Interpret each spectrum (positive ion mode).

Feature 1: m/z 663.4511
strong: 439.1979 / 495.2633 [C30H40O4P+] / 496.2645 / 551.3274 [C34H48O4P+] / 552.3256 / 607.3892 [C38H56O4P+]. weak: 158.9562 / 216.9197 / 383.1299 / 440.2052 / 441.2064 / 497.2684 / 553.3221 / 608.3929 / 609.3962 / 621.4129 / 661.5226 / 663.4536 [C42H64O4P+ precursor].
Annotation: [M+H]+ of Tris(2,4-di-tert-butylphenyl)phosphate (C42H63O4P); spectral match. CC(C)(C)c1ccc(OP(=O)(Oc2ccc(C(C)(C)C)cc2C(C)(C)C)Oc2ccc(C(C)(C)C)cc2C(C)(C)C)c(C(C)(C)C)c1 Regioisomers cannot be ruled out by MS2. Class: Organic acids and derivatives / Organic phosphoric acids and derivatives. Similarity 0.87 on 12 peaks. RT 12.6 min.

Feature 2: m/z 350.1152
strong: 106.0613 / 113.9968 / 114.0327 / 118.0607 [C3H8N3O2+] / 146.0568 / 147.0221 / 160.0388 [C9H6NO2+]. weak: 91.0478 / 107.0646 / 117.0532 / 121.0047 / 130.0619 / 137.0668 / 164.0514 [C9H10NS+] / 165.0591 / 174.0475 / 192.0427 [C5H10N3O3S+] / 193.0524 [C7H13O4S+].
Annotation: [M+H]+ of C16H19N3O4S: Ampicillin, CC1(C)SC2C(NC(=O)C(N)c3ccccc3)C(=O)N2C1C(=O)O, or an isomer much like it. RT 3.2 min.
Ranked candidates for C16H19N3O4S [M+H]+: Ampicillin, CC1(C)SC2C(NC(=O)C(N)c3ccccc3)C(=O)N2C1C(=O)O (94%); something else (6%)

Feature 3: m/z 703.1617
strong: 389.0437 / 407.0549 / 408.0586 / 409.0552. weak: 149.0554 [C4H9N2O4+] / 163.0756 / 215.0194 / 285.0640 / 337.1085 / 389.1924 / 390.0491 / 391.0432 [C18H12FO9+] / 392.0424 / 410.0543.
Annotation: Level 4: C28H32FN2O18+. RT 6.4 min.

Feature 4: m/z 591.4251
strong: 393.3503 [C29H45+] / 411.3605 [C29H47O+] / 412.3648. weak: 91.0480 / 137.1286 / 157.1008 / 161.1287 / 175.1088 / 187.1440 / 197.1272 / 279.0672 / 289.2566 / 337.0986 / 394.3488 / 395.3658 / 413.3748 [C29H49O+] / 429.3740 / 589.4243.
Annotation: Ion C35H59O7+, likely [M+H]+ of C35H58O7; structure open. RT 8.2 min.
Ranked candidates for C35H58O7 [M+H]+: CCC(CCC(C)C1CCC2C3C(=O)C=C4CC(OC5OC(CO)C(O)C(O)C5O)CCC4(C)C3CCC12C)C(C)C (47%); something else (53%)

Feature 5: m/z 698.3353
strong: 89.0543 / 119.0489 [C8H7O+] / 133.0818 [C7H11F2+] / 147.0408 / 163.0758 / 177.1084 / 207.1030 [C10H12FN4+] / 221.1329 / 228.1988 / 251.1286 / 252.1246 / 295.1520 [C12H19N6O3+] / 297.0892 / 425.2524 [C24H33N4O3+] / 695.5399 / 696.5465. weak: 261.1049 [C11H15F2N2O3+] / 630.5432.
Annotation: Level 4: C37H41F2N9O3 | [M+H]+. RT 10.2 min.

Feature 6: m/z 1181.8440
strong: 411.3600 [C29H47O+] / 412.3641 / 591.4236. weak: 413.3682 / 429.3718 [C29H49O2+] / 430.3754 / 592.4263 / 593.4288.
Annotation: Composition C70H117O14+; not identified further. Class: Steroids and steroid derivatives. RT 8.3 min.
Ranked candidates for C35H58O7 [2M+H]+: CCC(CCC(C)C1CCC2C3C(=O)C=C4CC(OC5OC(CO)C(O)C(O)C5O)CCC4(C)C3CCC12C)C(C)C (30%); something else (70%)

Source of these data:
Species: Homo sapiens
Mass spectrometer: maXis
Study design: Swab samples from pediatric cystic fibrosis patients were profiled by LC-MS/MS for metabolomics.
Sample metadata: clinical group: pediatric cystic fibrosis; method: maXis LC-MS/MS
Study: Pediatric CF samples
